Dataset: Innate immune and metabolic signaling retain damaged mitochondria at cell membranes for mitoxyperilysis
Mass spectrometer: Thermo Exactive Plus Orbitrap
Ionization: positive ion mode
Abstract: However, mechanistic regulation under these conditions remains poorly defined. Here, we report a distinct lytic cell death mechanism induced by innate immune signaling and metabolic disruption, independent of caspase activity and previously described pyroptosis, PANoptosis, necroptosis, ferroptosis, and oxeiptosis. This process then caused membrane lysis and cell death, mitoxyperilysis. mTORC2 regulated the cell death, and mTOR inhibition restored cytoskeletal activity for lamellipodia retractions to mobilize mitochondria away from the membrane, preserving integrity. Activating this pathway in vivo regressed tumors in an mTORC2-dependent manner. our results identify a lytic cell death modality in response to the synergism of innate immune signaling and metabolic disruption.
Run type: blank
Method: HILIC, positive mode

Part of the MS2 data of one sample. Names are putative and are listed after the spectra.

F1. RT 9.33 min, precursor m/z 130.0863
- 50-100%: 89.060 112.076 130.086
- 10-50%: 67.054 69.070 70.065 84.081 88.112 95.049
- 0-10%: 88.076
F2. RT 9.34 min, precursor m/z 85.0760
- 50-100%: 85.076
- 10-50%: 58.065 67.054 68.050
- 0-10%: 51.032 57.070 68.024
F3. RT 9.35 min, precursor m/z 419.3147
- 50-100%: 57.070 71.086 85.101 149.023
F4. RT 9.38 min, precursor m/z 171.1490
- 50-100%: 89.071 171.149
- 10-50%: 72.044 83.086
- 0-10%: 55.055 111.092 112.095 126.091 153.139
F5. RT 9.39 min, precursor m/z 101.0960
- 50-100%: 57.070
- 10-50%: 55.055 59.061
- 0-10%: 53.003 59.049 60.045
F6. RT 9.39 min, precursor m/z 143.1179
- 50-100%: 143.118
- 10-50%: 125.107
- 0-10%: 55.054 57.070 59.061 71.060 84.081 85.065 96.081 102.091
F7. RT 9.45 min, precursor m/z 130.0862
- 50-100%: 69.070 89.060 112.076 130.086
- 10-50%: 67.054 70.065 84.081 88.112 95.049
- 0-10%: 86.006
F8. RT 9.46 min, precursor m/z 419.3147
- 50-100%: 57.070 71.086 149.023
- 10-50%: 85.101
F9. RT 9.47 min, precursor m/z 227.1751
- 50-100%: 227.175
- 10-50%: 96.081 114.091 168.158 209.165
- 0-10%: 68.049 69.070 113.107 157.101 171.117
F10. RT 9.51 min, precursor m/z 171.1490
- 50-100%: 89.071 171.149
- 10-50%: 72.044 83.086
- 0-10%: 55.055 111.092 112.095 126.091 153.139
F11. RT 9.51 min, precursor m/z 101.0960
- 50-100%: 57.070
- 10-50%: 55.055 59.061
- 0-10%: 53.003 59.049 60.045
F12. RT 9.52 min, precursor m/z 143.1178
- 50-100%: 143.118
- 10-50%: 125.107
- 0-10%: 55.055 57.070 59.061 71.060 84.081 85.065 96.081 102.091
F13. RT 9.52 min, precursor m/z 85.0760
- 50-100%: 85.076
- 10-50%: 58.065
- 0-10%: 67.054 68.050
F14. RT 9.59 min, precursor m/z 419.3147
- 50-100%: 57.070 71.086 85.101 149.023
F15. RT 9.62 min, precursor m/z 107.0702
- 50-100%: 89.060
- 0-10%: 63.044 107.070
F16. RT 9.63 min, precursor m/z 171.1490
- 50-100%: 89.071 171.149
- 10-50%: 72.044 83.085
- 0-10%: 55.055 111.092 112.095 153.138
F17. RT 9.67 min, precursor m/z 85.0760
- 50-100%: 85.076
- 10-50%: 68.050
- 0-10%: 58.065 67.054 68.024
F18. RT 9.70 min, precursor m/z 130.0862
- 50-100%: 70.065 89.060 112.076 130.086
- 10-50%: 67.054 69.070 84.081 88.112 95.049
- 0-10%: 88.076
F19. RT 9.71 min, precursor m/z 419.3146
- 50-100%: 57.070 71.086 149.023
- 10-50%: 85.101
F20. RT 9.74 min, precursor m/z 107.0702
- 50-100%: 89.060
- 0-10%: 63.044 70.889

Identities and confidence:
F1 (130.0863): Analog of Mevalolactone (CC1(O)CCOC(=O)C1); mass difference -0.9840, +HN -O. That gives C6H11NO2 ([M+H]+). The scaffold is a hypothesis.
Annotated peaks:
  67.054 C5H7+ (CH5NO2 lost)
  69.070 C5H9+ (CH3NO2 lost)
  70.065 C4H8N+ (C2H4O2 lost)
  88.076 C4H10NO+ (C2H2O lost)
  89.060 C4H9O2+ (C2H3N lost)
  95.049 C6H7O+ (H2O + NH3 lost)
  112.076 C6H10NO+ (H2O lost)
  130.086 precursor
F2 (85.0760): Composition C4H9N2+; not identified further.
Annotated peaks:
  58.065 C3H8N+ (HCN lost)
  68.050 C4H6N+ (NH3 lost)
  85.076 precursor
F3 (419.3147): Best formula C26H42O4 as [M+H]+; not identified further.
Annotated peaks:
  57.070 C4H9+
  71.086 C5H11+
  85.101 C6H13+
  149.023 C8H5O3+
F4 (171.1490): Likely formula C9H18N2O ([M+H]+, ion C9H19N2O+). Estimated probability 0.90.
Annotated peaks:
  55.055 C4H7+
  72.044 C3H6NO+ (C6H13N lost)
  83.086 C6H11+ (C3H8N2O lost)
  89.071 C3H9N2O+ (C6H10 lost)
  126.091 C7H12NO+ (C2H7N lost)
  171.149 precursor
Ranked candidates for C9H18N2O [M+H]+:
  28% 3-Cyclohexyl-1,1-dimethylurea, CN(C)C(=O)NC1CCCCC1
  72% other
F5 (101.0960): Likely formula C6H12O ([M+H]+, ion C6H13O+).
Annotated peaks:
  55.055 C4H7+ (C2H6O lost)
  57.070 C4H9+ (C2H4O lost)
  59.049 C3H7O+ (C3H6 lost)
Ranked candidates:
  9% n-Butyl vinyl ether, C=COCCCC as [M+H]+
  4% 2-Butoxyethanol, CCCCOCCO as [M+H-H2O]+
  4% 1-ethenoxy-2-methylpropane, C=COCC(C)C as [M+H]+
  3% 3-methylpentanal, CCC(C)CC=O as [M+H]+
  3% 3,3-Dimethylbutyraldehyde, CC(C)(C)CC=O as [M+H]+
  77% other
F6 (143.1179): Composition C7H15N2O+; not identified further. Estimated probability 0.92.
Annotated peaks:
  55.054 C4H7+ (C3H8N2O lost)
  57.070 C4H9+ (C3H6N2O lost)
  59.061 C2H7N2+ (C5H8O lost)
  71.060 C3H7N2+ (C4H8O lost)
  84.081 C5H10N+ (C2H5NO lost)
  85.065 C5H9O+ (C2H6N2 lost)
  96.081 C6H10N+ (CH5NO lost)
  102.091 C5H12NO+ (C2H3N lost)
  125.107 C7H13N2+ (H2O lost)
  143.118 precursor
F7 (130.0862): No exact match. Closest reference: Mevalolactone, CC1(O)CCOC(=O)C1 ([M+H]+ 131.0703), shifted by -0.9840 (+HN -O). Likely C6H11NO2, observed as [M+H]+. The link is tentative.
Annotated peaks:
  67.054 C5H7+ (CH5NO2 lost)
  69.070 C5H9+ (CH3NO2 lost)
  70.065 C4H8N+ (C2H4O2 lost)
  89.060 C4H9O2+ (C2H3N lost)
  95.049 C6H7O+ (H2O + NH3 lost)
  112.076 C6H10NO+ (H2O lost)
  130.086 precursor
F8 (419.3147): Formula only (level 4): C26H42O4, [M+H]+.
Annotated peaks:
  57.070 C4H9+
  71.086 C5H11+
  85.101 C6H13+
  149.023 C8H5O3+
F9 (227.1751): Composition C12H23N2O2+; not identified further.
Annotated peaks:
  68.049 C4H6N+
  69.070 C5H9+
  96.081 C6H10N+
  113.107 C6H13N2+
  114.091 C6H12NO+
  209.165 C12H21N2O+ (H2O lost)
  227.175 precursor
F10 (171.1490): Likely formula C9H18N2O ([M+H]+, ion C9H19N2O+).
Annotated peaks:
  55.055 C4H7+
  72.044 C3H6NO+ (C6H13N lost)
  83.086 C6H11+ (C3H8N2O lost)
  89.071 C3H9N2O+ (C6H10 lost)
  111.092 C6H11N2+ (C3H8O lost)
  126.091 C7H12NO+ (C2H7N lost)
  153.139 C9H17N2+ (H2O lost)
  171.149 precursor
Ranked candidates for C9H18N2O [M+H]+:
  28% 3-Cyclohexyl-1,1-dimethylurea, CN(C)C(=O)NC1CCCCC1
  72% other
F11 (101.0960): Likely formula C6H12O ([M+H]+, ion C6H13O+). Estimated probability 0.91.
Annotated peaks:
  55.055 C4H7+ (C2H6O lost)
  57.070 C4H9+ (C2H4O lost)
  59.049 C3H7O+ (C3H6 lost)
Ranked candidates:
  9% n-Butyl vinyl ether, C=COCCCC as [M+H]+
  4% 2-Butoxyethanol, CCCCOCCO as [M+H-H2O]+
  4% 1-ethenoxy-2-methylpropane, C=COCC(C)C as [M+H]+
  3% 3-methylpentanal, CCC(C)CC=O as [M+H]+
  3% 3,3-Dimethylbutyraldehyde, CC(C)(C)CC=O as [M+H]+
  77% other
F12 (143.1178): Composition C7H15N2O+; not identified further. Estimated probability 0.92.
Annotated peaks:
  55.055 C4H7+ (C3H8N2O lost)
  57.070 C4H9+ (C3H6N2O lost)
  59.061 C2H7N2+ (C5H8O lost)
  71.060 C3H7N2+ (C4H8O lost)
  84.081 C5H10N+ (C2H5NO lost)
  85.065 C5H9O+ (C2H6N2 lost)
  96.081 C6H10N+ (CH5NO lost)
  102.091 C5H12NO+ (C2H3N lost)
  125.107 C7H13N2+ (H2O lost)
  143.118 precursor
F13 (85.0760): Composition C4H9N2+; not identified further. Estimated probability 1.00.
Annotated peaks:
  58.065 C3H8N+ (HCN lost)
  68.050 C4H6N+ (NH3 lost)
  85.076 precursor
F14 (419.3147): Level 4: C26H42O4 | [M+H]+.
Annotated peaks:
  57.070 C4H9+
  71.086 C5H11+
  85.101 C6H13+
  149.023 C8H5O3+
F15 (107.0702): Composition C4H11O3+; not identified further. Estimated probability 0.99.
Annotated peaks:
  63.044 C2H7O2+ (C2H4O lost)
  89.060 C4H9O2+ (H2O lost)
  107.070 precursor
Ranked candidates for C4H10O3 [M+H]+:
  10% Diethylene glycol, OCCOCCO
  7% 1,2,4-Butanetriol, OCCC(O)CO
  83% other
F16 (171.1490): Likely formula C9H18N2O ([M+H]+, ion C9H19N2O+). Estimated probability 0.91.
Annotated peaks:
  55.055 C4H7+
  72.044 C3H6NO+ (C6H13N lost)
  83.085 C6H11+ (C3H8N2O lost)
  89.071 C3H9N2O+ (C6H10 lost)
  111.092 C6H11N2+ (C3H8O lost)
  153.138 C9H17N2+ (H2O lost)
  171.149 precursor
Ranked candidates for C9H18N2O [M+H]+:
  28% 3-Cyclohexyl-1,1-dimethylurea, CN(C)C(=O)NC1CCCCC1
  72% other
F17 (85.0760): Likely formula C4H8N2 ([M+H]+, ion C4H9N2+).
Annotated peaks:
  58.065 C3H8N+ (HCN lost)
  68.050 C4H6N+ (NH3 lost)
  85.076 precursor
F18 (130.0862): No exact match. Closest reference: Mevalolactone, CC1(O)CCOC(=O)C1 ([M+H]+ 131.0703), shifted by -0.9840 (+HN -O). Ion C6H12NO2+, neutral C6H11NO2. The scaffold is a hypothesis.
Annotated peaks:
  67.054 C5H7+ (CH5NO2 lost)
  69.070 C5H9+ (CH3NO2 lost)
  70.065 C4H8N+ (C2H4O2 lost)
  88.076 C4H10NO+ (C2H2O lost)
  89.060 C4H9O2+ (C2H3N lost)
  95.049 C6H7O+ (H2O + NH3 lost)
  112.076 C6H10NO+ (H2O lost)
  130.086 precursor
F19 (419.3146): Level 4: C26H42O4 | [M+H]+.
Annotated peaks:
  57.070 C4H9+
  71.086 C5H11+
  85.101 C6H13+
  149.023 C8H5O3+
F20 (107.0702): Composition C4H11O3+; not identified further.
Annotated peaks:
  63.044 C2H7O2+ (C2H4O lost)
  89.060 C4H9O2+ (H2O lost)
Ranked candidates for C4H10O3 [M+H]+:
  46% Diethylene glycol, OCCOCCO
  15% 1,2,4-Butanetriol, OCCC(O)CO
  8% 3-methoxypropane-1,2-diol, COCC(O)CO
  31% other
